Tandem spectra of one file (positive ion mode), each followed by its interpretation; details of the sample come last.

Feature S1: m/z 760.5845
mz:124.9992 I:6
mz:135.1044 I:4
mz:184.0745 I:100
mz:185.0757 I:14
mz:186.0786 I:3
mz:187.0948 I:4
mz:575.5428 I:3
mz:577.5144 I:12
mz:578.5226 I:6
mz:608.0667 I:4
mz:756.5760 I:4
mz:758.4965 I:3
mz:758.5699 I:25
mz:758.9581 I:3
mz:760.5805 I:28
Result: phosphatidylcholine; PC 34:1; C42H82NO8P; [M+H]+. Sum composition; the individual chains are not resolved. Retention time: 602 s.
Annotated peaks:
- 760.5805: C42H83NO8P+ (precursor)
- 184.0745: C5H15NO4P+
- 124.9992: C2H6O4P+

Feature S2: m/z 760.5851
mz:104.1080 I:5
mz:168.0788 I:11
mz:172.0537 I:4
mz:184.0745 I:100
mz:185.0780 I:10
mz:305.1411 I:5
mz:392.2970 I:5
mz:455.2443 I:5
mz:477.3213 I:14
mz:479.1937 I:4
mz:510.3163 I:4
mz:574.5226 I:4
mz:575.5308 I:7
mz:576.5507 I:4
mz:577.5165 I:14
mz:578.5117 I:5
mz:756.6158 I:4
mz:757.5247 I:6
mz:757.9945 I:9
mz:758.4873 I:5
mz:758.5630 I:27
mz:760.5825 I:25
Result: phosphatidylcholine; PC 34:1; C42H82NO8P; [M+H]+. Only the total of carbons and double bonds is known. Retention time: 618 s.
Annotated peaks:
- 760.5825: C42H83NO8P+ (precursor)
- 574.5226: C37H68NO3+
- 510.3163: C24H49NO8P+
- 392.2970: C27H38NO+
- 184.0745: C5H15NO4P+
- 168.0788: C5H15NO3P+
- 104.1080: C5H14NO+

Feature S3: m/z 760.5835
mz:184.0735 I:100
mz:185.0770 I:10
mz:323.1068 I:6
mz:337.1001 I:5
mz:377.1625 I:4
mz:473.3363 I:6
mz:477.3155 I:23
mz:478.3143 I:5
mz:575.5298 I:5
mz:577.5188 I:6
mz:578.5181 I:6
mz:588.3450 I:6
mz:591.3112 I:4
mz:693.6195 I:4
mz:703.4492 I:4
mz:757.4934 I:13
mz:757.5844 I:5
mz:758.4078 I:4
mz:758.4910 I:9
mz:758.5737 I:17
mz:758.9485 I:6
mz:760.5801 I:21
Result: PC 34:1, C42H82NO8P, [M+H]+; phosphatidylcholine by its class-specific fragments. Retention time: 619 s.
Annotated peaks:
- 760.5801: C42H83NO8P+ (precursor)
- 578.5181: C36H68NO4+
- 577.5188: C37H69O4+
- 184.0735: C5H15NO4P+

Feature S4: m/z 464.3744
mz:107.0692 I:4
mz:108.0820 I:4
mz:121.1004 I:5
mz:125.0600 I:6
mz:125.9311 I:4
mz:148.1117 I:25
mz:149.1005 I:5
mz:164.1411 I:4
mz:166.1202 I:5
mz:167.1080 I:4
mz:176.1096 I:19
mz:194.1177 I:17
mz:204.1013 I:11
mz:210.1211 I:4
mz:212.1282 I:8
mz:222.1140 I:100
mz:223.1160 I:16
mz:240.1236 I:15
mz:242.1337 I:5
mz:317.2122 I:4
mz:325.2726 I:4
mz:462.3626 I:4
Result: Composition C28H50NO4+; not identified further. Class: Fatty Acyls. Retention time: 632 s.
Annotated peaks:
- 240.1236: C12H18NO4+
- 222.1140: C12H16NO3+
- 212.1282: C11H18NO3+
- 204.1013: C12H14NO2+
- 194.1177: C11H16NO2+
- 148.1117: C10H14N+
- 125.0600: C7H9O2+
- 121.1004: C9H13+

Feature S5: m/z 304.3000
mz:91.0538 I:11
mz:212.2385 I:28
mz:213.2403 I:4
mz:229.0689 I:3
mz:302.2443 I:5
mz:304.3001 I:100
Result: Composition C21H38N+; not identified further. Class: Benzene and substituted derivatives. Retention time: 713 s.
Annotated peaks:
- 304.3001: C21H38N+ (precursor)
- 212.2385: C14H30N+ (loss of C7H8)
- 91.0538: C7H7+

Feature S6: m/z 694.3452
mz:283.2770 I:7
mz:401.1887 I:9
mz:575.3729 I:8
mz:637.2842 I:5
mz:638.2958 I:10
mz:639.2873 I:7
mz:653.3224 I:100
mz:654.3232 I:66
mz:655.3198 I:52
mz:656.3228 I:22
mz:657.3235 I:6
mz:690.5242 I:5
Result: Ion C39H46FN7O2P+; neutral C39H45FN7O2P, RDBE 21; structure open. Retention time: 780 s.
Annotated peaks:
- 653.3224: C37H43FN6O2P+ (loss of C2H3N)
- 637.2842: C36H39FN6O2P+ (loss of C3H7N)

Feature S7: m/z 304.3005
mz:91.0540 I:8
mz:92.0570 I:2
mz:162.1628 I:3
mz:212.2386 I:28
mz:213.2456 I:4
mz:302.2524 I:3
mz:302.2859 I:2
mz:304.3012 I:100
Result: Benzododecinium, CCCCCCCCCCCC[N+](C)(C)Cc1ccccc1 or a close isomer (C21H38N, [M]+). Class: Benzene and substituted derivatives. Retention time: 839 s.
Candidates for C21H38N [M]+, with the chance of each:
- Benzododecinium, CCCCCCCCCCCC[N+](C)(C)Cc1ccccc1, p=0.95
- something else, p=0.05
Annotated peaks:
- 304.3012: C21H38N+ (precursor)
- 212.2386: C14H30N+ (loss of C7H8)
- 91.0540: C7H7+

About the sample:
Organism or sample type: Tunicata
Instrument: Bruker Maxis qTOF
Preparation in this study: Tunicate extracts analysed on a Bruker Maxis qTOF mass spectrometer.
Sample: material: tunicate extract; setting: South Africa marine collection; method: Bruker Maxis qTOF
Project: South African Tunicate Collection
Repository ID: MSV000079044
